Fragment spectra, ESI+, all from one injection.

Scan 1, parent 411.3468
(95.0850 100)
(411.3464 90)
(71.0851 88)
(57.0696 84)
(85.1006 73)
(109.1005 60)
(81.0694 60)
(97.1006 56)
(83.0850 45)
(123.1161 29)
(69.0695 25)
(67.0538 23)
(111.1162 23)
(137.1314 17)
Ion formula C25H47O4+; adduct and structure open. Likely class: Glycerolipids. Estimated probability 1.00. Retention 1335 s.
Annotated peaks: m/z 57.0696 C4H9+; m/z 67.0538 C5H7+; m/z 69.0695 C5H9+; m/z 71.0851 C5H11+; m/z 81.0694 C6H9+; m/z 83.0850 C6H11+; m/z 85.1006 C6H13+; m/z 95.0850 C7H11+; m/z 97.1006 C7H13+; m/z 109.1005 C8H13+; m/z 111.1162 C8H15+; m/z 123.1161 C9H15+; m/z 137.1314 C10H17+; m/z 411.3464 C25H47O4+ (precursor)

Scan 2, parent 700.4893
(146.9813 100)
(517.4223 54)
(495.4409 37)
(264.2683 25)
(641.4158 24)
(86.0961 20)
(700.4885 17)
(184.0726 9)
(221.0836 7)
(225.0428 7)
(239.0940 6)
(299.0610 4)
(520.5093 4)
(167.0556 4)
C36H72NO8P, [M+Na]+: PC 28:0 or an isomer (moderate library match). Only the total of carbons and double bonds is known. Belongs to phosphatidylcholine. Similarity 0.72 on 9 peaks. Retention 1335 s.
Annotated peaks: m/z 86.0961 C5H12N+; m/z 146.9813 C2H5NaO4P+; m/z 495.4409 C31H59O4+; m/z 700.4885 C36H72NNaO8P+ (precursor)

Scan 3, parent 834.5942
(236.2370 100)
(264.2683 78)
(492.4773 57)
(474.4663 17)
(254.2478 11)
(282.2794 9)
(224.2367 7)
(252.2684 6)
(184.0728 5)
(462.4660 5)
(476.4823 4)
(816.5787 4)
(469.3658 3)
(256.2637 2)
Likely formula C44H83NO13 ([M+H]+, ion C44H84NO13+). Likely class: Sphingolipids. Estimated probability 0.97. Retention 1337 s.
Annotated peaks: m/z 224.2367 C15H30N+; m/z 236.2370 C16H30N+; m/z 252.2684 C17H34N+; m/z 254.2478 C16H32NO+; m/z 264.2683 C18H34N+; m/z 282.2794 C18H36NO+; m/z 462.4660 C31H60NO+; m/z 474.4663 C32H60NO+; m/z 476.4823 C32H62NO+; m/z 492.4773 C32H62NO2+

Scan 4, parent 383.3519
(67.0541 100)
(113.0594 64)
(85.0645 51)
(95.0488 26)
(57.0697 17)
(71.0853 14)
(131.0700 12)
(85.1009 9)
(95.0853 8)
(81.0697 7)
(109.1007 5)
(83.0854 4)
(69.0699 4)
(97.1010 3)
Ion formula C24H47O3+; adduct and structure open. Likely class: Fatty Acyls. Estimated probability 1.00. Retention 1337 s.
Annotated peaks: m/z 57.0697 C4H9+; m/z 67.0541 C5H7+; m/z 71.0853 C5H11+; m/z 81.0697 C6H9+; m/z 83.0854 C6H11+; m/z 85.0645 C5H9O+; m/z 85.1009 C6H13+; m/z 95.0488 C6H7O+; m/z 95.0853 C7H11+; m/z 109.1007 C8H13+; m/z 113.0594 C6H9O2+; m/z 131.0700 C6H11O3+

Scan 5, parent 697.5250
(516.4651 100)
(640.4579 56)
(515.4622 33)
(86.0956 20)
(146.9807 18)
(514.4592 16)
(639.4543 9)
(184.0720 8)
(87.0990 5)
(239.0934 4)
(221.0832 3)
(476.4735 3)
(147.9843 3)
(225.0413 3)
Lipid SM 32:1;O2 (C37H75N2O6P, [M+Na]+); chains and positions are not fixed. Estimated probability 0.92. Retention 1341 s.
Annotated peaks: m/z 86.0956 C5H12N+

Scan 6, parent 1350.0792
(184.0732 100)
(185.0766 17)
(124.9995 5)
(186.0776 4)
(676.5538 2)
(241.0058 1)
Lipid SM 32:1;O2 (C37H75N2O6P, [2M+H]+); chains and positions are not fixed. This ion alone may not settle the call. Estimated probability 0.92. Retention 1343 s.
Annotated peaks: m/z 124.9995 C2H6O4P+; m/z 184.0732 C5H15NO4P+

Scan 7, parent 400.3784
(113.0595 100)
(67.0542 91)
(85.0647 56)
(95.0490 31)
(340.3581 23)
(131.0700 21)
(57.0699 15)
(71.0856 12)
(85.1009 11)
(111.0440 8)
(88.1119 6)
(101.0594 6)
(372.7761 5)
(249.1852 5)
Ion formula probably C24H50NO3+. Estimated probability 0.76. Retention 1344 s.
Annotated peaks: m/z 57.0699 C4H9+; m/z 67.0542 C5H7+; m/z 71.0856 C5H11+; m/z 85.0647 C5H9O+; m/z 85.1009 C6H13+; m/z 88.1119 C5H14N+; m/z 95.0490 C6H7O+; m/z 101.0594 C5H9O2+; m/z 111.0440 C6H7O2+; m/z 113.0595 C6H9O2+; m/z 131.0700 C6H11O3+

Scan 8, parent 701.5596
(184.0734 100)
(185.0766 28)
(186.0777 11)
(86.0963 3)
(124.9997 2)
sphingomyelin; SM 34:2;O2; C39H77N2O6P; [M+H]+. Retention 1350 s.
Annotated peaks: m/z 184.0734 C5H15NO4P+

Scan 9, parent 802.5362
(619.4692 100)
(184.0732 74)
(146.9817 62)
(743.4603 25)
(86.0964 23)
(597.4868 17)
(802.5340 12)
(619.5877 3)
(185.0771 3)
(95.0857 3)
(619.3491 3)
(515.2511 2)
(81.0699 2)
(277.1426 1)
Likely formula C44H78NO8P ([M+Na]+, ion C44H78NNaO8P+). Likely class: Glycerophospholipids. Estimated probability 0.95. Retention 1350 s.
Annotated peaks: m/z 86.0964 C5H12N+; m/z 146.9817 C2H5NaO4P+; m/z 597.4868 C39H65O4+; m/z 743.4603 C41H69NaO8P+ loss of C3H9N; m/z 802.5340 C44H78NNaO8P+ (precursor)

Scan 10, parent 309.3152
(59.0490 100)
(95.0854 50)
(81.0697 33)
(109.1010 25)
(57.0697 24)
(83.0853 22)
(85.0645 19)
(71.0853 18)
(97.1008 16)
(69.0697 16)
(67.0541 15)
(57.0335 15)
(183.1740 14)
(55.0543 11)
Ion formula probably C21H41O+. Estimated probability 0.75. Retention 1352 s.
Annotated peaks: m/z 55.0543 C4H7+; m/z 57.0335 C3H5O+; m/z 57.0697 C4H9+; m/z 59.0490 C3H7O+; m/z 67.0541 C5H7+; m/z 69.0697 C5H9+; m/z 71.0853 C5H11+; m/z 81.0697 C6H9+; m/z 83.0853 C6H11+; m/z 85.0645 C5H9O+; m/z 95.0854 C7H11+; m/z 97.1008 C7H13+; m/z 109.1010 C8H13+; m/z 183.1740 C12H23O+

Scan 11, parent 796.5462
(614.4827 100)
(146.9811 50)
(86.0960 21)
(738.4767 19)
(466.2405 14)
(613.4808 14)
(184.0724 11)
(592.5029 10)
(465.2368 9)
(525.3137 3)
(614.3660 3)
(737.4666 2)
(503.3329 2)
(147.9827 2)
Lipid PC 34:2;O (C42H80NO9P, [M+Na]+); chains and positions are not fixed. Estimated probability 0.98. Retention 1356 s.
Annotated peaks: m/z 86.0960 C5H12N+; m/z 146.9811 C2H5NaO4P+; m/z 465.2368 C23H39NaO6P+; m/z 738.4767 C39H72NaO9P+•

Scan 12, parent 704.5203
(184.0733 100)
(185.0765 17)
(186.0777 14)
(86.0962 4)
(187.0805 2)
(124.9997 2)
Fragments are those of a phosphatidylcholine. Mass fits PC 30:1, C38H74NO8P, as [M+H]+. Retention 1357 s.
Annotated peaks: m/z 184.0733 C5H15NO4P+

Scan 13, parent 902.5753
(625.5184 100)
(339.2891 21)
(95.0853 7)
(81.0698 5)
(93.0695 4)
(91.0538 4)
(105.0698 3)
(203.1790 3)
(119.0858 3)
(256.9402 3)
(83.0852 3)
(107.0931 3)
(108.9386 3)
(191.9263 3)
Level 3: PI 38:5 | C47H81O13P | [M+NH4]+. Only the total of carbons and double bonds is known. Retention 1363 s.
Annotated peaks: m/z 81.0698 C6H9+; m/z 93.0695 C7H9+; m/z 95.0853 C7H11+; m/z 339.2891 C21H39O3+; m/z 625.5184 C41H69O4+

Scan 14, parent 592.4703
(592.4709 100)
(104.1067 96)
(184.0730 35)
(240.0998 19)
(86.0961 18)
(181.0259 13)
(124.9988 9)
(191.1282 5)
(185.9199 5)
[M+H]+ of LPC O-24:1, C32H66NO6P; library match, given at the level the spectrum supports. Class: ether lysophosphatidylcholine. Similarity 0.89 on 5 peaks. Retention 1363 s.
Annotated peaks: m/z 86.0961 C5H12N+; m/z 104.1067 C5H14NO+; m/z 124.9988 C2H6O4P+; m/z 181.0259 C5H10O5P+; m/z 184.0730 C5H15NO4P+; m/z 592.4709 C32H67NO6P+ (precursor)

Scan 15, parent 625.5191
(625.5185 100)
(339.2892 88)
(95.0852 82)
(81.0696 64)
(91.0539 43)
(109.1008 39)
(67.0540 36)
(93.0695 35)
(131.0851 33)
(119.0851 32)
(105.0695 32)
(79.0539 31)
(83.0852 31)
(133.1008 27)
Ion formula C41H69O4+; adduct and structure open. Likely class: Glycerolipids. Estimated probability 0.98. Possibly an in-source product of scan 13. Retention 1364 s.
Annotated peaks: m/z 67.0540 C5H7+; m/z 79.0539 C6H7+; m/z 81.0696 C6H9+; m/z 83.0852 C6H11+; m/z 91.0539 C7H7+; m/z 93.0695 C7H9+; m/z 95.0852 C7H11+; m/z 105.0695 C8H9+; m/z 109.1008 C8H13+; m/z 119.0851 C9H11+; m/z 131.0851 C10H11+; m/z 133.1008 C10H13+; m/z 339.2892 C21H39O3+; m/z 625.5185 C41H69O4+ (precursor)

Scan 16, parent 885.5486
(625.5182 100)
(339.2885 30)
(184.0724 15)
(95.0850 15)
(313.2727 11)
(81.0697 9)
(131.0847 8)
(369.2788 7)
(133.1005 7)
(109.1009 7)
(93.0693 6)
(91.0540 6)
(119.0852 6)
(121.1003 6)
Likely formula C47H81O13P ([M+H]+, ion C47H82O13P+). Likely class: Glycerophospholipids. Estimated probability 0.96. Retention 1365 s.
Annotated peaks: m/z 81.0697 C6H9+; m/z 91.0540 C7H7+; m/z 93.0693 C7H9+; m/z 95.0850 C7H11+; m/z 109.1009 C8H13+; m/z 119.0852 C9H11+; m/z 121.1003 C9H13+; m/z 131.0847 C10H11+; m/z 133.1005 C10H13+; m/z 184.0724 C9H12O4+•; m/z 313.2727 C19H37O3+; m/z 339.2885 C21H39O3+; m/z 369.2788 C25H37O2+; m/z 625.5182 C41H69O4+

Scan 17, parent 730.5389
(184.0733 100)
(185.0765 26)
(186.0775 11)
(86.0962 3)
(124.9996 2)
Lipid: PC 32:2 (C40H76NO8P, [M+H]+). Only the total of carbons and double bonds is known. Retention 1366 s.
Annotated peaks: m/z 184.0733 C5H15NO4P+

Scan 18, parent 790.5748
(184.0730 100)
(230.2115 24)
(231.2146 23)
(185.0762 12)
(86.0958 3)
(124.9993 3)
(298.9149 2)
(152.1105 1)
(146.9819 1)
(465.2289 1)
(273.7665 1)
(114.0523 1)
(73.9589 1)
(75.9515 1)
ether phosphatidylcholine; PC O-38:7; C46H80NO7P; [M+H]+. Only the total of carbons and double bonds is known. Retention 1366 s.
Annotated peaks: m/z 184.0730 C5H15NO4P+; m/z 230.2115 C13H28NO2+

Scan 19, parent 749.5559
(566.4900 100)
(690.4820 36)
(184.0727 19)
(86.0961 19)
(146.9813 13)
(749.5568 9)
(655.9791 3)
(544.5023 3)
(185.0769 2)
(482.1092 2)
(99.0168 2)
Likely formula C41H79N2O6P ([M+Na]+, ion C41H79N2NaO6P+). Likely class: Sphingolipids. Estimated probability 0.97. Retention 1367 s.
Annotated peaks: m/z 86.0961 C5H12N+; m/z 146.9813 C2H5NaO4P+; m/z 690.4820 C38H70NNaO6P+ loss of C3H9N; m/z 749.5568 C41H79N2NaO6P+ (precursor)

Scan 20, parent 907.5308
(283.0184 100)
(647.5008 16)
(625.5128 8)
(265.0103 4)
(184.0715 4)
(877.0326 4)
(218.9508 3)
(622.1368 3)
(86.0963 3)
Likely formula C47H81O13P ([M+Na]+, ion C47H81NaO13P+). Likely class: Glycerophospholipids. Estimated probability 0.97. Retention 1367 s.
Annotated peaks: m/z 283.0184 C6H13NaO9P+

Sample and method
Sample origin: Homo sapiens
MS platform: Orbitrap Eclipse
Material: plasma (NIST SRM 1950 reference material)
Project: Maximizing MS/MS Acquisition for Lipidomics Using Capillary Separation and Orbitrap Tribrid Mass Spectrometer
Keywords: lipidomics, nanoLC, tribrid instrument
